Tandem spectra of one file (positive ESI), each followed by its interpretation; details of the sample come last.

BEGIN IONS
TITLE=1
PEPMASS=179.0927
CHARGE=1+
95.0608 23 C5H7N2+ loss of C3H4N2O
110.0715 2
119.0494 4
120.0559 3
137.0822 100 C6H9N4+ loss of C2H2O
138.0862 8
147.0440 6
161.0598 2
161.0823 3
179.0950 16 C8H11N4O+ precursor
END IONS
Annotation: Ion formula probably C8H11N4O+. (p = 0.80). Observed at 8 s.

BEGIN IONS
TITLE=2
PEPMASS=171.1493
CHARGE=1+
83.0505 5
83.0861 16 C6H11+ loss of C3H8N2O
87.0561 8 C3H7N2O+ loss of C6H12
89.0714 73 C3H9N2O+ loss of C6H10
97.1027 5
99.0455 4
107.0872 6
111.0456 11
139.0388 21
171.1491 100 C9H19N2O+ precursor
END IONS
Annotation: Likely formula C9H18N2O ([M+H]+, ion C9H19N2O+). (p = 0.90). Observed at 13 s.
Chance of each structure for C9H18N2O [M+H]+: 3-Cyclohexyl-1,1-dimethylurea, CN(C)C(=O)NC1CCCCC1: 25%; 1-Cyclohexyl-3-ethylurea, CCNC(=O)NC1CCCCC1: 5%; none of these: 70%

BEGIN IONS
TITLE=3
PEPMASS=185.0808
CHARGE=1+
83.0869 23
88.0220 27
97.1016 25 C7H13+ loss of C2O4
125.0598 44 C7H9O2+ loss of C2H4O2
153.0545 100 C8H9O3+ loss of CH4O
154.0625 26 C8H10O3+•
157.0518 9
170.0573 96 C8H10O4+•
171.0629 11
185.0808 41 C9H13O4+ precursor
END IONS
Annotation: Likely formula C9H12O4 ([M+H]+, ion C9H13O4+). Class: Phenols. (p = 0.99). Observed at 14 s.

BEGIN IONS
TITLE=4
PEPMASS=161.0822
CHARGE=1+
79.0296 9 C4H3N2+ loss of C4H6N2
93.0452 50 C5H5N2+ loss of C3H4N2
95.0608 17 C5H7N2+ loss of C3H2N2
96.0448 20
111.0556 9
119.0605 19 C7H7N2+ loss of CH2N2
120.0558 80 C6H6N3+ loss of C2H3N
121.0644 23 C6H7N3+•
134.0712 17 C7H8N3+ loss of HCN
161.0822 100 C8H9N4+ precursor
END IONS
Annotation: Composition C8H9N4+; not identified further. (p = 0.97). Observed at 16 s.

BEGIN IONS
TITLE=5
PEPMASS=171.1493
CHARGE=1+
81.0712 4
83.0505 4
83.0861 17 C6H11+ loss of C3H8N2O
87.0566 4
89.0715 75 C3H9N2O+ loss of C6H10
97.1025 5
107.0869 5
111.0442 11
139.0389 14
171.1492 100 C9H19N2O+ precursor
END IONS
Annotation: Likely formula C9H18N2O ([M+H]+, ion C9H19N2O+). (p = 0.91). Observed at 19 s.
Chance of each structure for C9H18N2O [M+H]+: 3-Cyclohexyl-1,1-dimethylurea, CN(C)C(=O)NC1CCCCC1: 25%; 1-Cyclohexyl-3-ethylurea, CCNC(=O)NC1CCCCC1: 5%; none of these: 70%

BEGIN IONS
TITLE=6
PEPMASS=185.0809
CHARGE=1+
83.0862 29 C6H11+
88.0221 18
97.1017 26 C7H13+ loss of C2O4
125.0599 37 C7H9O2+ loss of C2H4O2
153.0203 8
153.0546 70 C8H9O3+ loss of CH4O
154.0627 19 C8H10O3+•
155.0361 10
170.0573 100 C8H10O4+•
185.0813 28 C9H13O4+ precursor
END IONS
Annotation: Likely formula C9H12O4 ([M+H]+, ion C9H13O4+). Class: Phenols. (p = 0.98). Observed at 20 s.

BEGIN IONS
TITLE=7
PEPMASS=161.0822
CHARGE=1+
79.0297 11 C4H3N2+ loss of C4H6N2
93.0452 53 C5H5N2+ loss of C3H4N2
95.0609 16 C5H7N2+ loss of C3H2N2
96.0449 23
111.0558 10
119.0606 20 C7H7N2+ loss of CH2N2
120.0559 84 C6H6N3+ loss of C2H3N
121.0645 22 C6H7N3+•
134.0715 15 C7H8N3+ loss of HCN
161.0822 100 C8H9N4+ precursor
END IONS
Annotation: Composition C8H9N4+; not identified further. (p = 0.97). Observed at 22 s.

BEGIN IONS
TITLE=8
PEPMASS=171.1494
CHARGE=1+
83.0862 15 C6H11+ loss of C3H8N2O
87.0566 4
89.0715 67 C3H9N2O+ loss of C6H10
97.1028 5
107.0871 4
111.0445 7
115.0517 3
125.0976 3
139.0389 12
171.1492 100 C9H19N2O+ precursor
END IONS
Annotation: Likely formula C9H18N2O ([M+H]+, ion C9H19N2O+). (p = 0.91). Observed at 24 s.
Chance of each structure for C9H18N2O [M+H]+: 3-Cyclohexyl-1,1-dimethylurea, CN(C)C(=O)NC1CCCCC1: 25%; 1-Cyclohexyl-3-ethylurea, CCNC(=O)NC1CCCCC1: 5%; none of these: 70%

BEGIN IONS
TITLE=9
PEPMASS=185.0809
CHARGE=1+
83.0860 30 C6H11+
88.0221 22
97.1017 24 C7H13+ loss of C2O4
125.0600 32 C7H9O2+ loss of C2H4O2
153.0546 69 C8H9O3+ loss of CH4O
154.0627 15 C8H10O3+•
157.0516 12
170.0573 100 C8H10O4+•
171.0630 12
185.0809 28 C9H13O4+ precursor
END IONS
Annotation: Likely formula C9H12O4 ([M+H]+, ion C9H13O4+). Class: Phenols. (p = 0.97). Observed at 25 s.

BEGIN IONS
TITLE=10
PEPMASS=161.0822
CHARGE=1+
79.0297 9 C4H3N2+ loss of C4H6N2
93.0452 46 C5H5N2+ loss of C3H4N2
95.0608 15 C5H7N2+ loss of C3H2N2
96.0447 18
105.0339 10
119.0605 16 C7H7N2+ loss of CH2N2
120.0558 82 C6H6N3+ loss of C2H3N
121.0642 25 C6H7N3+•
134.0714 15 C7H8N3+ loss of HCN
161.0822 100 C8H9N4+ precursor
END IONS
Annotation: Composition C8H9N4+; not identified further. (p = 0.97). Observed at 27 s.

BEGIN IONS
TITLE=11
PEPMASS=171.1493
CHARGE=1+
83.0504 4
83.0861 13 C6H11+ loss of C3H8N2O
87.0568 4
89.0714 63 C3H9N2O+ loss of C6H10
93.0713 4
97.1025 5
107.0870 4
111.0444 8
139.0390 15
171.1492 100 C9H19N2O+ precursor
END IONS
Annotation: Likely formula C9H18N2O ([M+H]+, ion C9H19N2O+). (p = 0.91). Observed at 29 s.
Chance of each structure for C9H18N2O [M+H]+: 3-Cyclohexyl-1,1-dimethylurea, CN(C)C(=O)NC1CCCCC1: 25%; 1-Cyclohexyl-3-ethylurea, CCNC(=O)NC1CCCCC1: 5%; none of these: 70%

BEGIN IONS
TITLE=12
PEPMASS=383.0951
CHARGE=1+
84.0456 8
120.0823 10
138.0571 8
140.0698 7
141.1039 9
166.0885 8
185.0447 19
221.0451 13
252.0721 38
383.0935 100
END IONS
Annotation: Unassigned. Observed at 39 s.

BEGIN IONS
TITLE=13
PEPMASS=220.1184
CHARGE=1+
90.0555 100 C3H8NO2+
98.0241 8 C4H4NO2+
103.0757 10 C5H11O2+
116.0345 18 C4H6NO3+
124.0759 12 C7H10NO+ loss of C2H8O4
136.0618 14
176.1067 16
184.0968 29 C9H14NO3+ loss of 2 H2O
202.1073 43 C9H16NO4+ loss of H2O
220.1178 60 C9H18NO5+ precursor
END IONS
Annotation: Level 3: C9H17NO5 | [M+H]+ | pantothenic acid or isomer | C(C)(C)(CO)C(O)C(=O)NCCC(=O)O. (Organooxygen compounds). Observed at 40 s.

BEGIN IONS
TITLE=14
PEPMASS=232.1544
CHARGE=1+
85.0290 100 C4H5O2+
86.0970 33 C5H12N+
94.0656 10 C6H8N+
132.1020 31 C6H14NO2+
144.1021 10 C7H14NO2+ loss of C4H8O2
173.0809 22 C8H13O4+ loss of C3H9N
187.1467 20
188.1208 16
215.1398 11
232.1542 51 C11H22NO4+ precursor
END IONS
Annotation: Level 3: CAR 4:0 | C11H21NO4 | [M+H]+. Branching and the place of the chain on the backbone are not determined. Observed at 42 s.

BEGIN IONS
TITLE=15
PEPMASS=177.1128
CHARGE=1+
81.0705 7 C6H9+ loss of C2H8O4
95.0860 8 C7H11+ loss of CH6O4
97.0652 100 C6H9O+ loss of C2H8O3
98.0685 8
119.0493 15
123.0806 9
128.9509 5
141.0910 82 C8H13O2+ loss of 2 H2O
142.0944 10
172.9523 19
END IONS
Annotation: Likely formula C8H16O4 ([M+H]+, ion C8H17O4+). (p = 0.97). Observed at 46 s.
Chance of each structure for C8H16O4 [M+H]+: CC(O)C1(O)CCC(O)OC1C (in silico): 18%; 2,3-Dihydropyrenophorolic acid, CC(O)CCC(O)CCC(=O)O: 4%; none of these: 78%

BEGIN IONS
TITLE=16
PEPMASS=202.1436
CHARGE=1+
86.0606 85 C4H8NO+
87.0446 35 C4H7O2+
99.0445 59 C5H7O2+
109.0650 27 C7H9O+ loss of C3H11NO2
125.0600 18 C7H9O2+ loss of C3H11NO
141.0911 21 C8H13O2+ loss of C2H7NO
156.1383 27 C9H18NO+ loss of CH2O2
184.0970 32
184.1331 100 C10H18NO2+ loss of H2O
202.1468 31
END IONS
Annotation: Likely formula C10H19NO3 ([M+H]+, ion C10H20NO3+). (p = 0.96). Observed at 47 s.

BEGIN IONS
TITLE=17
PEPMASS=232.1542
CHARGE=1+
85.0290 100 C4H5O2+
86.0970 25 C5H12N+
97.0661 5
134.0811 6 C5H12NO3+ loss of C6H10O
144.1017 7 C7H14NO2+ loss of C4H8O2
173.0812 16 C8H13O4+ loss of C3H9N
188.1209 9
199.0993 6
215.0592 8
232.1541 53 C11H22NO4+ precursor
END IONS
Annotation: Lipid: CAR 4:0 (C11H21NO4, [M+H]+). Observed at 48 s.

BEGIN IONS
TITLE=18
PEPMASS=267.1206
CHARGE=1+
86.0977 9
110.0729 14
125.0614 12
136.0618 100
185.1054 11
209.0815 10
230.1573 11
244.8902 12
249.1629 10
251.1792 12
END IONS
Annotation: No annotation. Observed at 50 s.

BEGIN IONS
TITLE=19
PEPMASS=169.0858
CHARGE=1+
81.0704 74 C6H9+ loss of C3H4O3
95.0860 58 C7H11+ loss of C2H2O3
109.0651 100 C7H9O+ loss of C2H4O2
111.0443 75 C6H7O2+ loss of C3H6O
111.0807 49 C7H11O+ loss of C2H2O2
123.0806 89
125.0599 60 C7H9O2+ loss of C2H4O
141.0547 98 C7H9O3+ loss of C2H4
141.0909 76 C8H13O2+ loss of CO
151.0771 47
END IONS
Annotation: Composition C9H13O3+; not identified further. (p = 1.00). Observed at 53 s.

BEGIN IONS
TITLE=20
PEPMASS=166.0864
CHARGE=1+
84.9602 10
103.0545 4
107.0858 3
109.0650 4 C7H9O+ loss of C2H3NO
118.0465 4
120.0809 100 C8H10N+ loss of CH2O2
121.0843 11
125.0598 5 C7H9O2+ loss of C2H3N
149.0596 5 C9H9O2+ loss of NH3
166.0859 5 C9H12NO2+ precursor
END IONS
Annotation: Composition C9H12NO2+; not identified further. (p = 1.00). Observed at 54 s.

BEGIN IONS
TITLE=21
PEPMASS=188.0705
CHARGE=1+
81.0705 14
99.0810 10
109.0651 9
118.0653 19 C8H8N+ loss of C3H2O2
141.0909 20
144.0809 18 C10H10N+ loss of CO2
146.0600 100 C9H8NO+ loss of C2H2O
147.0636 12
170.1175 14
188.0706 37 C11H10NO2+ precursor
END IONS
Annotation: Composition C11H10NO2+; not identified further. (p = 1.00). Observed at 55 s.

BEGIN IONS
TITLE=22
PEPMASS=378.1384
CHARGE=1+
85.0290 14 C4H5O2+
123.0443 18 C7H7O2+
127.0880 7
140.0468 47 C7H8O3+•
155.0702 56 C8H11O3+
156.0754 7
180.0878 6 C6H14NO5+
181.0521 9
199.0600 100 C9H11O5+
200.0667 11
END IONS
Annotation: Glucosyringic acid, COc1cc(C(=O)O)cc(OC)c1OC1OC(CO)C(O)C(O)C1O or a close isomer (C15H20O10, [M+NH4]+). Class: Tannins. (p = 0.94). Observed at 59 s.
Chance of each structure for C15H20O10 [M+NH4]+: Glucosyringic acid, COc1cc(C(=O)O)cc(OC)c1OC1OC(CO)C(O)C(O)C1O: 40%; Benzoic acid + 1O, 2MeO, O-Hex, COc1cc(C(=O)OC2OC(CO)C(O)C(O)C2O)cc(OC)c1O: 12%; none of these: 48%

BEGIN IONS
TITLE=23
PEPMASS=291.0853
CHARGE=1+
84.0458 8
118.0690 9
123.0443 53 C7H7O2+
139.0390 100 C7H7O3+
140.0439 8
147.0442 18 C9H7O2+
164.0759 8
165.0570 15
207.0653 11 C11H11O4+ loss of C4H4O2
259.1189 7
END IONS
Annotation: Putatively epicatechin (C15H14O6, [M+H]+): Oc1cc(O)c2c(c1)OC(c1ccc(O)c(O)c1)C(O)C2 Ambiguous: 3`,4,4`,5,7-Pentahydroxyflavan (Oc1cc(O)c2c(c1)OC(c1ccc(O)c(O)c1)CC2O) fits too. Belongs to Flavonoids. Observed at 61 s.

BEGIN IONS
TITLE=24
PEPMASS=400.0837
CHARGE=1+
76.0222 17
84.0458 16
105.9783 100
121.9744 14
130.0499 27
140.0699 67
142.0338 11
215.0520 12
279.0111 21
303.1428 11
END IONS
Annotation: No confident match or formula. Observed at 62 s.

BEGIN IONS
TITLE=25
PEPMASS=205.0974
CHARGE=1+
118.0653 7 C8H8N+ loss of C3H5NO2
132.0808 4 C9H10N+ loss of C2H3NO2
144.0808 11 C10H10N+ loss of CH3NO2
146.0600 64 C9H8NO+ loss of C2H5NO
147.0634 7
159.0916 8 C10H11N2+ loss of CH2O2
170.0600 4 C11H8NO+ loss of H2O + NH3
188.0705 100 C11H10NO2+ loss of NH3
189.0739 15
END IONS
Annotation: [M+H]+ of Tryptophan (C11H12N2O2); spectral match. NC(Cc1c[nH]c2ccccc12)C(=O)O The isomer O=C(O)CNCc1c[nH]c2ccccc12 fits about as well. Belongs to Organoheterocyclic compounds / Indoles and derivatives. Observed at 67 s.

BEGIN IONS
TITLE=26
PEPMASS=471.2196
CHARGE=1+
84.0449 10 C4H6NO+
86.0969 100 C5H12N+
87.0558 10 C3H7N2O+
133.0608 61 C4H9N2O3+
226.0820 7 C9H12N3O4+
246.1446 11 C10H20N3O4+
294.1444 10 C14H20N3O4+
311.1708 9
339.1656 6 C15H23N4O5+
391.1603 7 C18H23N4O6+ loss of CH8N2O2
END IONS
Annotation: Likely formula C19H30N6O8 ([M+H]+, ion C19H31N6O8+). Class: Polypeptides. (p = 0.99). Observed at 68 s.
Chance of each structure for C19H30N6O8 [M+H]+: CC(C)CC(NC(=O)C(CC(N)=O)NC(=O)C1CCC(=O)N1)C(=O)NC(CC(N)=O)C(=O)O (in silico): 20%; none of these: 80%

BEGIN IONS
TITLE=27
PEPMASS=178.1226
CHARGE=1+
91.0547 13 C7H7+ loss of C4H9NO
105.0714 5
118.0464 5
119.0493 51 C8H7O+ loss of C3H9N
147.0438 16
154.9418 5
161.0597 9
172.9523 16
174.9848 11
178.1225 100 C11H16NO+ precursor
END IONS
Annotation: Composition C11H16NO+; not identified further. (p = 1.00). Observed at 70 s.

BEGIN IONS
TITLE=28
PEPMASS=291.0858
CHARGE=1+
84.0458 7
123.0442 57 C7H7O2+
139.0389 100 C7H7O3+
140.0440 8
147.0460 17
151.0770 4
161.0613 4
165.0546 15 C9H9O3+
207.0652 13 C11H11O4+ loss of C4H4O2
259.1190 9
END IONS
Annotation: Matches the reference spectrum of epicatechin. Formula C15H14O6, ion [M+H]+, structure Oc1cc(O)c2c(c1)OC(c1ccc(O)c(O)c1)C(O)C2. The isomer 3`,4,4`,5,7-Pentahydroxyflavan (Oc1cc(O)c2c(c1)OC(c1ccc(O)c(O)c1)CC2O) fits about as well. Belongs to Flavonoids. Observed at 75 s.

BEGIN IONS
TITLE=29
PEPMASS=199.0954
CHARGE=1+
93.0713 29
95.0496 60 C6H7O+
102.0917 45
121.0650 24 C8H9O+ loss of C2H6O3
128.9508 25
135.0805 27
139.0753 25 C8H11O2+ loss of C2H4O2
140.0468 45 C7H8O3+•
181.0858 100 C10H13O3+ loss of H2O
199.0948 35 C10H15O4+ precursor
END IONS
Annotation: Likely formula C10H14O4 ([M+H]+, ion C10H15O4+). (p = 0.92). Observed at 75 s.

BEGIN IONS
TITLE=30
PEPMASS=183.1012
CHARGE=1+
93.0703 30 C7H9+ loss of C3H6O3
95.0859 33 C7H11+ loss of C3H4O3
99.0444 49 C5H7O2+ loss of C5H8O
113.9639 63
123.0806 100
125.0598 83 C7H9O2+ loss of C3H6O
131.9742 30
137.0960 46 C9H13O+ loss of CH2O2
165.0909 74 C10H13O2+ loss of H2O
183.1007 57 C10H15O3+ precursor
END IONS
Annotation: Composition C10H15O3+; not identified further. (p = 1.00). Observed at 82 s.

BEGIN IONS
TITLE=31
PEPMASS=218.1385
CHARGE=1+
99.0445 26 C5H7O2+
123.0806 5
127.0752 7 C7H11O2+ loss of C3H9NO2
137.0960 6 C9H13O+ loss of CH7NO3
155.1067 12 C9H15O2+ loss of CH5NO2
165.0910 22 C10H13O2+ loss of 2 H2O + NH3
172.9526 6
183.1016 100 C10H15O3+ loss of H2O + NH3
184.1050 13
194.9436 15
END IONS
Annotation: Likely formula C10H16O4 ([M+NH4]+, ion C10H20NO4+). (p = 0.98). Observed at 85 s.
Chance of each structure for C10H16O4 [M+NH4]+: 6,9-dioxo-decanoic acid, CC(=O)CCC(=O)CCCCC(=O)O: 18%; none of these: 82%

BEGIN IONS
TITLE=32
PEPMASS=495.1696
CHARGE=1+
127.0880 6
155.0834 7
156.0288 17 C6H6NO4+
249.0478 53
250.0562 8 C8H12NO8+
267.0624 9
269.1105 33
362.1312 20 C15H21N3NaO6+
380.1500 9
495.1694 100 C19H28N4NaO10+ precursor
END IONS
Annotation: Likely formula C19H28N4O10 ([M+Na]+, ion C19H28N4NaO10+). Class: Polypeptides. (p = 0.94). Observed at 86 s.
Chance of each structure for C19H28N4O10 [M+Na]+: CC(C)CC(NC(=O)C(CC(=O)O)NC(=O)C1CCC(=O)N1)C(=O)NC(CC(=O)O)C(=O)O (in silico): 9%; CCC(C)C(NC(=O)C(CC(=O)O)NC(=O)C1CCC(=O)N1)C(=O)NC(CC(=O)O)C(=O)O (in silico): 3%; none of these: 88%

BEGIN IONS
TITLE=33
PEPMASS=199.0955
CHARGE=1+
93.0703 21 C7H9+
95.0496 35 C6H7O+
99.0445 34 C5H7O2+
102.0917 43
121.0650 16 C8H9O+ loss of C2H6O3
140.0468 38 C7H8O3+•
155.0703 14 C8H11O3+ loss of C2H4O
181.0858 100 C10H13O3+ loss of H2O
183.1015 21
199.0945 30 C10H15O4+ precursor
END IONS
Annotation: Likely formula C10H14O4 ([M+H]+, ion C10H15O4+). (p = 0.92). Observed at 87 s.

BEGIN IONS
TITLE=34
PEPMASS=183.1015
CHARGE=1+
93.0703 34 C7H9+ loss of C3H6O3
95.0859 34 C7H11+ loss of C3H4O3
97.0652 40 C6H9O+ loss of C4H6O2
99.0444 55 C5H7O2+ loss of C5H8O
113.9639 27
123.0806 60
125.0598 100 C7H9O2+ loss of C3H6O
137.0960 56 C9H13O+ loss of CH2O2
165.0909 85 C10H13O2+ loss of H2O
183.1013 53 C10H15O3+ precursor
END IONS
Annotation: Composition C10H15O3+; not identified further. (p = 1.00). Observed at 88 s.

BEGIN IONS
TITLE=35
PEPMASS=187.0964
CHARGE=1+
81.0704 22 C6H9+
95.0859 36 C7H11+ loss of C2H4O4
105.0702 12 C8H9+ loss of CH6O4
115.0392 19 C5H7O3+ loss of C4H8O
123.0806 100
124.0839 10
129.0911 22 C7H13O2+ loss of C2H2O2
141.0909 17 C8H13O2+ loss of CH2O2
151.0753 40 C9H11O2+ loss of 2 H2O
169.0858 17 C9H13O3+ loss of H2O
END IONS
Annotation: Composition C9H15O4+; not identified further. (p = 1.00). Observed at 89 s.

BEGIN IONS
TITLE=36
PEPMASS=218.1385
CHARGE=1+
99.0444 26 C5H7O2+
123.0806 7
127.0754 7 C7H11O2+ loss of C3H9NO2
137.0961 6 C9H13O+ loss of CH7NO3
141.0909 5 C8H13O2+ loss of C2H7NO2
155.1066 13 C9H15O2+ loss of CH5NO2
165.0909 23 C10H13O2+ loss of 2 H2O + NH3
183.1015 100 C10H15O3+ loss of H2O + NH3
184.1049 13
194.9433 5
END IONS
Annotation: Likely formula C10H16O4 ([M+NH4]+, ion C10H20NO4+). (p = 0.99). Observed at 90 s.
Chance of each structure for C10H16O4 [M+NH4]+: 6,9-dioxo-decanoic acid, CC(=O)CCC(=O)CCCCC(=O)O: 18%; none of these: 82%

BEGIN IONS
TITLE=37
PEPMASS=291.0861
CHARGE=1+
123.0442 50 C7H7O2+
124.0474 5
139.0389 100 C7H7O3+
140.0422 9
147.0439 17 C9H7O2+
161.0595 4 C10H9O2+
165.0545 18 C9H9O3+
179.0701 3 C10H11O3+
207.0650 10 C11H11O4+ loss of C4H4O2
291.0859 6 C15H15O6+ precursor
END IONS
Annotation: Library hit: epicatechin; C15H14O6; [M+H]+; Oc1cc(O)c2c(c1)OC(c1ccc(O)c(O)c1)C(O)C2. Ambiguous: 3`,4,4`,5,7-Pentahydroxyflavan (Oc1cc(O)c2c(c1)OC(c1ccc(O)c(O)c1)CC2O) fits too. Class: Phenylpropanoids and polyketides / Flavonoids. Observed at 93 s.

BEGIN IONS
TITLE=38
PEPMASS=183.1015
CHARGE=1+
93.0703 32 C7H9+ loss of C3H6O3
95.0859 30 C7H11+ loss of C3H4O3
97.0652 37 C6H9O+ loss of C4H6O2
99.0444 50 C5H7O2+ loss of C5H8O
123.0806 53
125.0598 100 C7H9O2+ loss of C3H6O
137.0960 53 C9H13O+ loss of CH2O2
155.1065 24 C9H15O2+ loss of CO
165.0909 77 C10H13O2+ loss of H2O
183.1014 47 C10H15O3+ precursor
END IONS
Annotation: Composition C10H15O3+; not identified further. (p = 1.00). Observed at 94 s.

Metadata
Sample origin: Homo sapiens
Acquired on: Q Exactive
Material: skin swab
Data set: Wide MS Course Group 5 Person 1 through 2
